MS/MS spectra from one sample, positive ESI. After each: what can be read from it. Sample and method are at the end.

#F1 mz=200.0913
72.0811 ... 3
74.0967 ... 14
82.0654 ... 5 [C5H8N+]
84.0810 ... 9 [C5H10N+]
86.0966 ... 5 [C5H12N+]
114.0663 ... 22
125.0024 ... 5
126.0913 ... 25 [C7H12NO+]
128.9507 ... 15
135.9452 ... 7
137.0960 ... 8
139.0751 ... 3
146.9613 ... 11
153.9563 ... 4
154.0862 ... 100 [C8H12NO2+]
155.0707 ... 6 [C8H11O3+]
155.0900 ... 9
158.9611 ... 6
165.0911 ... 5
176.9829 ... 6
182.0811 ... 7 [C9H12NO3+]
200.0912 ... 17 [precursor]
Annotation: Ion formula C9H14NO4+; adduct and structure open. Observed at 1.0 min.
Possible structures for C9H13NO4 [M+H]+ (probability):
- 1-(2-oxopropanoyl)piperidine-2-carboxylic acid, CC(=O)C(=O)N1CCCCC1C(=O)O 14%
- something else 86%

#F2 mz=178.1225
55.9349 ... 1
56.9654 ... 1
58.0656 ... 21 [C3H8N+]
59.0689 ... 1
59.0734 ... 2
77.0222 ... 1
84.0809 ... 1
88.0216 ... 1
88.9684 ... 1
91.0542 ... 11 [C7H7+]
92.0576 ... 1
119.0491 ... 47 [C8H7O+]
120.0524 ... 4
125.9608 ... 1
128.9506 ... 3
135.9450 ... 1
146.9611 ... 2
153.9554 ... 1
154.9413 ... 1
155.9745 ... 1
172.9526 ... 2
178.1226 ... 100 [precursor]
Annotation: Ion formula C11H16NO+; adduct and structure open. Likely class: Benzene and substituted derivatives. Observed at 1.0 min.
Possible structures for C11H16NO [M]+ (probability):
- (3-formylphenyl)methyl-trimethylazanium, C[N+](C)(C)Cc1cccc(C=O)c1 34%
- (2-formylphenyl)methyl-trimethylazanium, C[N+](C)(C)Cc1ccccc1C=O 27%
- trimethyl(phenacyl)azanium, C[N+](C)(C)CC(=O)c1ccccc1 16%
- (4-formylphenyl)methyl-trimethylazanium, C[N+](C)(C)Cc1ccc(C=O)cc1 4%
- something else 19%

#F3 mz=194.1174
56.0499 ... 2
58.0656 ... 16 [C3H8N+]
70.0654 ... 1
84.0810 ... 5 [C5H10N+]
86.0962 ... 1
89.0597 ... 3
104.0529 ... 1
105.0696 ... 1
107.0492 ... 4 [C7H7O+]
123.0441 ... 1
135.0440 ... 57 [C8H7O2+]
136.0477 ... 5
141.9703 ... 3
142.9783 ... 1
145.0282 ... 4
145.0681 ... 1
149.0598 ... 4 [C9H9O2+]
166.0496 ... 1
170.9728 ... 5
177.0544 ... 8
188.9246 ... 1
194.1174 ... 100 [precursor]
Annotation: Ion formula C11H16NO2+; adduct and structure open. Observed at 1.0 min.
Possible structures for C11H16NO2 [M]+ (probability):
- (4-carboxyphenyl)methyl-trimethylazanium, C[N+](C)(C)Cc1ccc(C(=O)O)cc1 30%
- (3-carboxyphenyl)methyl-trimethylazanium, C[N+](C)(C)Cc1cccc(C(=O)O)c1 4%
- something else 66%

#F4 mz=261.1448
57.0703 ... 8
72.0811 ... 11
74.0604 ... 8
84.0445 ... 41 [C4H6NO+]
84.0809 ... 13
86.0602 ... 4 [C4H8NO+]
86.0965 ... 100 [C5H12N+]
87.0997 ... 5
102.0549 ... 4 [C4H8NO2+]
116.0704 ... 4
118.0864 ... 9
120.0808 ... 7
130.0500 ... 15 [C5H8NO3+]
130.0864 ... 6
132.1019 ... 70 [C6H14NO2+]
133.1055 ... 4
142.0503 ... 4 [C6H8NO3+]
198.1121 ... 18 [C10H16NO3+]
202.1435 ... 10
219.1243 ... 8
244.1179 ... 12 [C11H18NO5+]
261.1469 ... 11 [precursor]
Annotation: C11H20N2O5, [M+H]+: gamma-Glutamylleucine or an isomer (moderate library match). CC(C)CC(NC(=O)CCC(N)C(=O)O)C(=O)O. Belongs to Carboxylic acids and derivatives. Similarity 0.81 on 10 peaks. Observed at 1.0 min.

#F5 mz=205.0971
60.0450 ... 2
84.0445 ... 2
84.0809 ... 2
108.0443 ... 2
118.0650 ... 8 [C8H8N+]
126.0549 ... 2
129.0545 ... 1
130.0649 ... 1 [C9H8N+]
132.0808 ... 4 [C9H10N+]
138.0548 ... 1
144.0807 ... 12 [C10H10N+]
145.0843 ... 1
146.0600 ... 74 [C9H8NO+]
147.0636 ... 7
159.0916 ... 8 [C10H11N2+]
170.0599 ... 4 [C11H8NO+]
176.0705 ... 15
177.0738 ... 2
178.0498 ... 23
188.0705 ... 100 [C11H10NO2+]
189.0740 ... 13
205.0974 ... 2 [precursor]
Annotation: Putatively Tryptophan (C11H12N2O2, [M+H]+): NC(Cc1c[nH]c2ccccc12)C(=O)O Could also be O=C(O)CNCc1c[nH]c2ccccc12. (Organoheterocyclic compounds > Indoles and derivatives). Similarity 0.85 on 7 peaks. Observed at 1.0 min.

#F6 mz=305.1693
58.0656 ... 25 [C3H8N+]
69.0704 ... 7 [C5H9+]
70.0654 ... 35 [C4H8N+]
72.0809 ... 19 [C4H10N+]
74.0604 ... 25 [C3H8NO+]
84.0446 ... 9 [C4H6NO+]
84.0809 ... 42 [C5H10N+]
86.0601 ... 6 [C4H8NO+]
86.0965 ... 63 [C5H12N+]
100.0756 ... 100 [C5H10NO+]
116.0705 ... 36 [C5H10NO2+]
120.0806 ... 25 [C8H10N+]
129.1022 ... 17 [C6H13N2O+]
130.0861 ... 7 [C6H12NO2+]
132.1016 ... 25 [C6H14NO2+]
145.0970 ... 36 [C6H13N2O2+]
146.0812 ... 77 [C6H12NO3+]
166.0855 ... 6 [C9H12NO2+]
173.0927 ... 33 [C7H13N2O3+]
175.0342 ... 55 [C5H7N2O5+]
215.1398 ... 6 [C10H19N2O3+]
259.1661 ... 30 [C12H23N2O4+]
Annotation: Likely formula C13H24N2O6 ([M+H]+, ion C13H25N2O6+). Likely class: Carboxylic acids and derivatives. Observed at 1.1 min.
Possible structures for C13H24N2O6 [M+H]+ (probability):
- CCC(C)C(NC(=O)C(NC(C)C(=O)O)C(C)O)C(=O)O (in silico) 5%
- CCC(C)C(NC(=O)C(C)NC(C(=O)O)C(C)O)C(=O)O (in silico) 5%
- something else 90%

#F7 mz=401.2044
70.0655 ... 40 [C4H8N+]
72.0811 ... 100 [C4H10N+]
84.0445 ... 7 [C4H6NO+]
84.0808 ... 21 [C5H10N+]
86.0966 ... 20 [C5H12N+]
102.0552 ... 5 [C4H8NO2+]
110.0714 ... 6 [C5H8N3+]
116.0706 ... 94 [C5H10NO2+]
120.0807 ... 5 [C8H10N+]
127.0866 ... 5 [C6H11N2O+]
129.1021 ... 13 [C6H13N2O+]
140.0687 ... 4
166.0864 ... 4 [C9H12NO2+]
169.0607 ... 22 [C7H9N2O3+]
173.0917 ... 5 [C7H13N2O3+]
187.0716 ... 37 [C7H11N2O4+]
213.1247 ... 4
240.1345 ... 7 [C11H18N3O3+]
258.1444 ... 5 [C11H20N3O4+]
268.1277 ... 4 [C12H18N3O4+]
286.1387 ... 16 [C12H20N3O5+]
313.2161 ... 4
Annotation: Likely formula C17H28N4O7 ([M+H]+, ion C17H29N4O7+). Observed at 1.1 min.
Possible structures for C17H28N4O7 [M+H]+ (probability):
- CC(C)C(NC(=O)CNC(=O)C(N)CCC(=O)O)C(=O)N1CCCC1C(=O)O (in silico) 16%
- something else 84%

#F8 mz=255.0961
56.9653 ... 23
70.0654 ... 67 [C4H8N+]
72.0811 ... 28 [C4H10N+]
84.0810 ... 67 [C5H10N+]
84.9598 ... 86
86.0963 ... 13 [C5H12N+]
107.0491 ... 12 [C7H7O+]
116.0704 ... 56 [C5H10NO2+]
120.0807 ... 99 [C8H10N+]
147.0918 ... 53 [C9H11N2+]
148.0756 ... 36 [C9H10NO+]
164.0705 ... 93 [C9H10NO2+]
166.0864 ... 29 [C9H12NO2+]
176.9384 ... 11
191.0818 ... 100 [C10H11N2O2+]
192.0665 ... 11 [C10H10NO3+]
194.0807 ... 13 [C10H12NO3+]
209.0926 ... 13 [C10H13N2O3+]
213.9231 ... 33
232.9290 ... 54
238.1081 ... 14
250.9379 ... 24
Annotation: Ion formula C11H15N2O5+; adduct and structure open. Likely class: Carboxylic acids and derivatives. Observed at 1.1 min.

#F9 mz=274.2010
70.0655 ... 22 [C4H8N+]
72.0811 ... 12 [C4H10N+]
84.0809 ... 18 [C5H10N+]
84.9600 ... 17
86.0966 ... 23 [C5H12N+]
98.0600 ... 4 [C5H8NO+]
110.0715 ... 3
116.0707 ... 21 [C5H10NO2+]
116.1070 ... 10 [C6H14NO+]
120.0806 ... 3 [C8H10N+]
121.0648 ... 4 [C8H9O+]
129.1018 ... 4
139.9816 ... 4
165.9978 ... 3
196.1695 ... 11 [C12H22NO+]
216.1236 ... 12 [C10H18NO4+]
232.9283 ... 16
238.1797 ... 3 [C14H24NO2+]
250.9383 ... 5
256.1901 ... 29 [C14H26NO3+]
264.0180 ... 4
274.2011 ... 100 [precursor]
Annotation: Likely formula C14H27NO4 ([M+H]+, ion C14H28NO4+). Observed at 1.1 min.

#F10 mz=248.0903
70.0655 ... 7 [C4H8N+]
84.0444 ... 3
84.0809 ... 13 [C5H10N+]
84.9597 ... 6
86.0965 ... 8
119.0492 ... 9 [C8H7O+]
123.0440 ... 25 [C7H7O2+]
124.0870 ... 14
144.0815 ... 11 [C10H10N+]
147.0439 ... 9 [C9H7O2+]
158.0965 ... 22 [C11H12N+]
165.0548 ... 21 [C9H9O3+]
168.0805 ... 6 [C12H10N+]
172.0758 ... 14 [C11H10NO+]
188.0704 ... 4
196.0755 ... 3
202.0861 ... 100 [C12H12NO2+]
203.0901 ... 14
214.0860 ... 18
231.1125 ... 13
232.0611 ... 3
232.0968 ... 38
Annotation: Likely formula C13H13NO4 ([M+H]+, ion C13H14NO4+). Observed at 1.2 min.
Possible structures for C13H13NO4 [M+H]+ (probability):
- 2-(but-2-ynoylamino)-3-(4-hydroxyphenyl)propanoic acid, CC#CC(=O)NC(Cc1ccc(O)cc1)C(=O)O 38%
- something else 62%

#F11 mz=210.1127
69.0701 ... 5 [C5H9+]
70.0655 ... 18 [C4H8N+]
71.0495 ... 6 [C4H7O+]
81.0701 ... 5 [C6H9+]
84.0808 ... 15 [C5H10N+]
96.0443 ... 43 [C5H6NO+]
118.0502 ... 6 [C4H8NO3+]
119.0853 ... 11 [C9H11+]
121.0647 ... 6 [C8H9O+]
123.0439 ... 16 [C7H7O2+]
133.1012 ... 14
140.0338 ... 23 [C6H6NO3+]
149.0598 ... 70 [C9H9O2+]
150.0644 ... 19
152.0068 ... 12
163.0753 ... 19 [C10H11O2+]
168.0768 ... 14
175.1477 ... 5
187.0082 ... 12
191.0698 ... 17
192.1016 ... 13 [C11H14NO2+]
210.1119 ... 100 [precursor]
Annotation: Ion formula C11H16NO3+; adduct and structure open. Observed at 1.2 min.

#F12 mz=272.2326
70.0654 ... 19 [C4H8N+]
72.0812 ... 11 [C4H10N+]
84.0808 ... 21 [C5H10N+]
84.9597 ... 2
86.0965 ... 17 [C5H12N+]
100.0757 ... 100 [C5H10NO+]
101.0791 ... 7
107.0492 ... 2
116.0704 ... 10 [C5H10NO2+]
124.1118 ... 3
128.0707 ... 2
129.1020 ... 9 [C6H13N2O+]
130.0858 ... 2
142.1223 ... 3
156.1380 ... 17 [C9H18NO+]
174.9000 ... 2
192.9107 ... 2
213.1241 ... 4
220.9055 ... 2
248.8993 ... 3
255.2063 ... 6 [C14H27N2O2+]
272.2327 ... 92 [precursor]
Annotation: Likely formula C14H29N3O2 ([M+H]+, ion C14H30N3O2+). Observed at 1.3 min.

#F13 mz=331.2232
70.0654 ... 17 [C4H8N+]
72.0811 ... 7 [C4H10N+]
74.0603 ... 3
84.0809 ... 100 [C5H10N+]
86.0599 ... 2
86.0965 ... 36 [C5H12N+]
116.0705 ... 32 [C5H10NO2+]
123.0441 ... 8 [C7H7O2+]
130.0863 ... 80 [C6H12NO2+]
131.0898 ... 6
147.0439 ... 8 [C9H7O2+]
157.1332 ... 3
184.1334 ... 2
187.1441 ... 22 [C9H19N2O2+]
199.1803 ... 6 [C11H23N2O+]
215.1391 ... 6 [C10H19N2O3+]
250.1419 ... 3
266.1130 ... 9
268.1901 ... 18 [C15H26NO3+]
295.0959 ... 2
314.1256 ... 3
331.2222 ... 68 [precursor]
Annotation: Likely formula C16H30N2O5 ([M+H]+, ion C16H31N2O5+). Likely class: Carboxylic acids and derivatives. Observed at 1.3 min.
Possible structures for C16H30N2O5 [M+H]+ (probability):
- NC(CCCCNC(=O)CCCCCCCCC(=O)O)C(=O)O (in silico) 12%
- NCCCCC(NC(=O)CCCCCCCCC(=O)O)C(=O)O (in silico) 7%
- something else 81%

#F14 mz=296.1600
70.0655 ... 20 [C4H8N+]
72.0811 ... 15 [C4H10N+]
84.0809 ... 31 [C5H10N+]
86.0965 ... 34 [C5H12N+]
116.0703 ... 10 [C5H10NO2+]
120.0808 ... 17 [C8H10N+]
126.0550 ... 6 [C6H8NO2+]
130.0862 ... 12 [C6H12NO2+]
136.0756 ... 14 [C8H10NO+]
149.1075 ... 6 [C9H13N2+]
166.0612 ... 15 [C7H8N3O2+]
191.1177 ... 100 [C11H15N2O+]
192.1214 ... 12
208.0608 ... 29 [C10H10NO4+]
208.0963 ... 5 [C11H14NO3+]
212.1392 ... 5 [C10H18N3O2+]
226.0715 ... 6
233.0919 ... 6 [C12H13N2O3+]
251.1020 ... 30 [C12H15N2O4+]
254.1501 ... 25 [C12H20N3O3+]
279.1337 ... 12 [C14H19N2O4+]
296.1559 ... 13
Annotation: Likely formula C14H18N2O4 ([M+NH4]+, ion C14H22N3O4+). Observed at 1.3 min.

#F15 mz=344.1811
70.0654 ... 100 [C4H8N+]
71.0687 ... 3
72.0811 ... 27 [C4H10N+]
84.0444 ... 3
84.0808 ... 20 [C5H10N+]
86.0964 ... 24 [C5H12N+]
89.0597 ... 4
114.0661 ... 3
116.0707 ... 34 [C5H10NO2+]
130.0864 ... 4
139.0865 ... 4
163.0420 ... 8
167.0815 ... 8 [C8H11N2O2+]
178.0722 ... 43
179.0752 ... 3
185.0920 ... 75 [C8H13N2O3+]
186.0954 ... 8
213.0872 ... 20 [C9H13N2O4+]
229.1186 ... 4
229.1546 ... 20 [C11H21N2O3+]
298.1748 ... 4
344.1777 ... 7 [precursor]
Annotation: Likely formula C15H25N3O6 ([M+H]+, ion C15H26N3O6+). Observed at 1.4 min.
Possible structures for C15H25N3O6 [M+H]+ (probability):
- Asp-Pro-Ile, CCC(C)C(NC(=O)C1CCCN1C(=O)C(N)CC(=O)O)C(=O)O 10%
- something else 90%

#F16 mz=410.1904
70.0655 ... 36 [C4H8N+]
72.0811 ... 100 [C4H10N+]
84.0445 ... 16 [C4H6NO+]
84.0810 ... 29 [C5H10N+]
86.0964 ... 28 [C5H12N+]
98.0601 ... 5 [C5H8NO+]
102.0549 ... 17 [C4H8NO2+]
110.0714 ... 6 [C5H8N3+]
116.0705 ... 8 [C5H10NO2+]
120.0812 ... 5 [C8H10N+]
126.0549 ... 8 [C6H8NO2+]
130.0863 ... 5 [C6H12NO2+]
136.0759 ... 16 [C8H10NO+]
165.0544 ... 6 [C9H9O3+]
182.0810 ... 9 [C9H12NO3+]
183.1115 ... 5
201.1231 ... 54 [C9H17N2O3+]
202.1273 ... 7
215.1377 ... 6 [C10H19N2O3+]
229.1184 ... 32 [C10H17N2O4+]
247.1075 ... 7 [C13H15N2O3+]
293.1140 ... 6 [C14H17N2O5+]
Annotation: Likely formula C19H27N3O7 ([M+H]+, ion C19H28N3O7+). Likely class: Polypeptides. Observed at 1.4 min.
Possible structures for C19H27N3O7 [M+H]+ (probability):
- Val-Glu-Tyr, CC(C)C(N)C(=O)NC(CCC(=O)O)C(=O)NC(Cc1ccc(O)cc1)C(=O)O 48%
- Glu-Val-Tyr, CC(C)C(NC(=O)C(N)CCC(=O)O)C(=O)NC(Cc1ccc(O)cc1)C(=O)O 8%
- something else 44%

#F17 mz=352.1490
70.0654 ... 55 [C4H8N+]
72.0811 ... 34 [C4H10N+]
84.0445 ... 27 [C4H6NO+]
84.0810 ... 94 [C5H10N+]
86.0965 ... 53 [C5H12N+]
102.0551 ... 22 [C4H8NO2+]
110.0712 ... 21 [C5H8N3+]
116.0706 ... 33 [C5H10NO2+]
120.0807 ... 100 [C8H10N+]
124.0392 ... 13 [C6H6NO2+]
130.0497 ... 23 [C5H8NO3+]
130.0862 ... 12
136.0754 ... 10 [C8H10NO+]
141.0654 ... 67 [C6H9N2O2+]
159.0765 ... 58 [C6H11N2O3+]
166.0864 ... 87 [C9H12NO2+]
187.0717 ... 48 [C7H11N2O4+]
223.1077 ... 9 [C11H15N2O3+]
271.0608 ... 39
288.1339 ... 9
333.0056 ... 29
352.1469 ... 25 [precursor]
Annotation: Level 3: related to the [M+H]+ ion of Glu-Val-Phe, CC(C)C(NC(=O)C(N)CCC(=O)O)C(=O)NC(Cc1ccccc1)C(=O)O, with -C3H6 (-42.0470 Da). Likely C16H21N3O6, observed as [M+H]+. The formula is firmer than the structure. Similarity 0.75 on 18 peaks. Observed at 1.4 min.

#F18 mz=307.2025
69.0702 ... 3 [C5H9+]
70.0654 ... 17 [C4H8N+]
72.0810 ... 9 [C4H10N+]
84.0809 ... 39 [C5H10N+]
86.0965 ... 37 [C5H12N+]
102.0914 ... 8 [C5H12NO+]
110.0716 ... 2
116.0704 ... 7 [C5H10NO2+]
118.0862 ... 2 [C5H12NO2+]
120.0803 ... 4 [C8H10N+]
126.0911 ... 8 [C7H12NO+]
129.1019 ... 2 [C6H13N2O+]
130.0863 ... 15 [C6H12NO2+]
136.1120 ... 24 [C9H14N+]
175.1196 ... 4
221.0916 ... 6 [C11H13N2O3+]
262.0727 ... 4
263.2118 ... 2 [C16H27N2O+]
265.1923 ... 2 [C15H25N2O2+]
272.1722 ... 10
289.1161 ... 4
307.2008 ... 100 [precursor]
Annotation: Ion formula C17H27N2O3+; adduct and structure open. Observed at 1.4 min.

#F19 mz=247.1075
84.0808 ... 5 [C5H10N+]
124.0869 ... 9
130.0651 ... 8 [C9H8N+]
132.0807 ... 7 [C9H10N+]
144.0807 ... 12 [C10H10N+]
146.0599 ... 6 [C9H8NO+]
156.0808 ... 100 [C11H10N+]
157.0843 ... 13
160.0761 ... 6 [C10H10NO+]
168.0807 ... 6 [C12H10N+]
170.0601 ... 13 [C11H8NO+]
174.0914 ... 21 [C11H12NO+]
183.0905 ... 3
184.0756 ... 10 [C12H10NO+]
188.0703 ... 16 [C11H10NO2+]
201.1023 ... 4
202.0862 ... 9 [C12H12NO2+]
212.0712 ... 4 [C13H10NO2+]
229.0969 ... 12 [C13H13N2O2+]
230.0811 ... 28 [C13H12NO3+]
231.0843 ... 5
247.1094 ... 14 [precursor]
Annotation: Likely formula C13H14N2O3 ([M+H]+, ion C13H15N2O3+). Observed at 1.4 min.
Possible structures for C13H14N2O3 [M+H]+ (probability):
- O=C(O)C1Cc2c([nH]c3ccccc23)C(CO)N1 43%
- 2-amino-5-(1H-indol-3-yl)-4-oxopentanoic acid, NC(CC(=O)Cc1c[nH]c2ccccc12)C(=O)O 4%
- something else 53%

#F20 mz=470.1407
60.0450 ... 2
70.0654 ... 10 [C4H8N+]
72.0811 ... 3
84.0808 ... 9 [C5H10N+]
85.0286 ... 2
86.0966 ... 6 [C5H12N+]
114.0662 ... 1
116.0705 ... 7 [C5H10NO2+]
120.0444 ... 19 [C7H6NO+]
129.1025 ... 2
138.0550 ... 2
156.0769 ... 2
176.0568 ... 25 [C7H6N5O+]
217.1790 ... 2
250.0721 ... 1
295.0933 ... 100
296.0957 ... 18
299.0841 ... 2
313.1035 ... 18
314.1053 ... 2
341.0987 ... 25 [C15H13N6O4+]
342.1016 ... 3
Annotation: Likely formula C20H19N7O7 ([M+H]+, ion C20H20N7O7+). Likely class: Carboxylic acids and derivatives. Observed at 1.4 min.
Possible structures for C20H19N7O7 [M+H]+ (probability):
- N=c1nc(O)c2nc(CN(C=O)c3ccc(C(=O)NC(CCC(=O)O)C(=O)O)cc3)cnc2[nH]1 45%
- something else 55%

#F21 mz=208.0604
162.0550 ... 100 [C9H8NO2+]
163.0584 ... 11
190.0497 ... 1
208.0604 ... 14 [precursor]
Annotation: Likely formula C10H9NO4 ([M+H]+, ion C10H10NO4+). Observed at 1.5 min.

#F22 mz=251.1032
56.9653 ... 3
70.0654 ... 4 [C4H8N+]
84.0809 ... 12 [C5H10N+]
86.0965 ... 19
104.1069 ... 13
129.1022 ... 8
133.0759 ... 4 [C8H9N2+]
163.0864 ... 8 [C9H11N2O+]
175.0868 ... 6 [C10H11N2O+]
177.0659 ... 4 [C9H9N2O2+]
177.1027 ... 3 [C10H13N2O+]
195.1127 ... 4 [C10H15N2O2+]
203.0818 ... 6 [C11H11N2O2+]
205.0970 ... 7 [C11H13N2O2+]
207.0766 ... 45 [C10H11N2O3+]
208.0796 ... 5
221.0924 ... 6 [C11H13N2O3+]
227.0237 ... 4
233.0921 ... 58 [C12H13N2O3+]
234.0953 ... 7
245.0327 ... 5
251.1027 ... 100 [precursor]
Annotation: Ion formula C12H15N2O4+; adduct and structure open. Observed at 1.5 min.

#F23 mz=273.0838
70.0655 ... 34 [C4H8N+]
72.0810 ... 23 [C4H10N+]
84.0809 ... 35 [C5H10N+]
86.0965 ... 34
98.0961 ... 4 [C6H12N+]
114.0660 ... 12
116.0704 ... 15 [C5H10NO2+]
128.0703 ... 5 [C6H10NO2+]
129.1019 ... 5
130.0651 ... 10 [C9H8N+]
130.0858 ... 5 [C6H12NO2+]
169.0760 ... 5 [C11H9N2+]
188.0702 ... 5 [C11H10NO2+]
189.0024 ... 11 [C7H4NNaO4+•]
207.0130 ... 23
215.0813 ... 39 [C12H11N2O2+]
226.1552 ... 5
227.0232 ... 29
230.0288 ... 5 [C9H7N2NaO4+•]
232.9279 ... 6
245.0336 ... 22
273.0847 ... 100 [precursor]
Annotation: Ion formula C12H14N2NaO4+; adduct and structure open. This ion alone may not settle the call. Observed at 1.5 min.

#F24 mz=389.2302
70.0654 ... 22 [C4H8N+]
72.0809 ... 11 [C4H10N+]
82.0651 ... 11 [C5H8N+]
84.0445 ... 7 [C4H6NO+]
84.0809 ... 100 [C5H10N+]
85.0842 ... 5
86.0966 ... 24 [C5H12N+]
98.0964 ... 18 [C6H12N+]
102.0551 ... 5 [C4H8NO2+]
110.0715 ... 5
116.0706 ... 13 [C5H10NO2+]
120.0810 ... 9 [C8H10N+]
128.0705 ... 68 [C6H10NO2+]
129.1019 ... 5 [C6H13N2O+]
130.0863 ... 50 [C6H12NO2+]
142.0863 ... 28 [C7H12NO2+]
147.1127 ... 10 [C6H15N2O2+]
186.0760 ... 4 [C8H12NO4+]
203.1025 ... 50 [C8H15N2O4+]
204.1046 ... 3
215.1387 ... 5 [C10H19N2O3+]
389.2289 ... 39 [precursor]
Annotation: Likely formula C18H32N2O7 ([M+H]+, ion C18H33N2O7+). Likely class: Carboxylic acids and derivatives. Observed at 1.6 min.

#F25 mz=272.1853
67.0546 ... 2 [C5H7+]
70.0654 ... 13 [C4H8N+]
72.0811 ... 8 [C4H10N+]
79.0543 ... 2 [C6H7+]
81.0700 ... 4 [C6H9+]
84.0445 ... 2 [C4H6NO+]
84.0809 ... 20 [C5H10N+]
86.0965 ... 15 [C5H12N+]
109.0645 ... 2 [C7H9O+]
114.0662 ... 6
116.0706 ... 4 [C5H10NO2+]
126.0553 ... 2 [C6H8NO2+]
129.1022 ... 6
130.0862 ... 2 [C6H12NO2+]
156.1020 ... 2 [C8H14NO2+]
217.1378 ... 2
218.1545 ... 3 [C14H20NO+]
226.1800 ... 2 [C13H24NO2+]
230.1412 ... 2
236.1650 ... 4 [C14H22NO2+]
254.1749 ... 10 [C14H24NO3+]
272.1855 ... 100 [precursor]
Annotation: Ion formula C14H26NO4+; adduct and structure open. Likely class: Carboxylic acids and derivatives. Observed at 1.6 min.

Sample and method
Sample origin: Mus musculus
Instrument: Q Exactive
Preparation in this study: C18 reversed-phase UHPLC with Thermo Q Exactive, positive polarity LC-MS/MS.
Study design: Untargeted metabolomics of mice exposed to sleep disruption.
Treatment: sleep disruption (group not specified)
Method: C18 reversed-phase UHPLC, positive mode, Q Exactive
Strain: C57BL/6N
Study: ONR MouseStudy
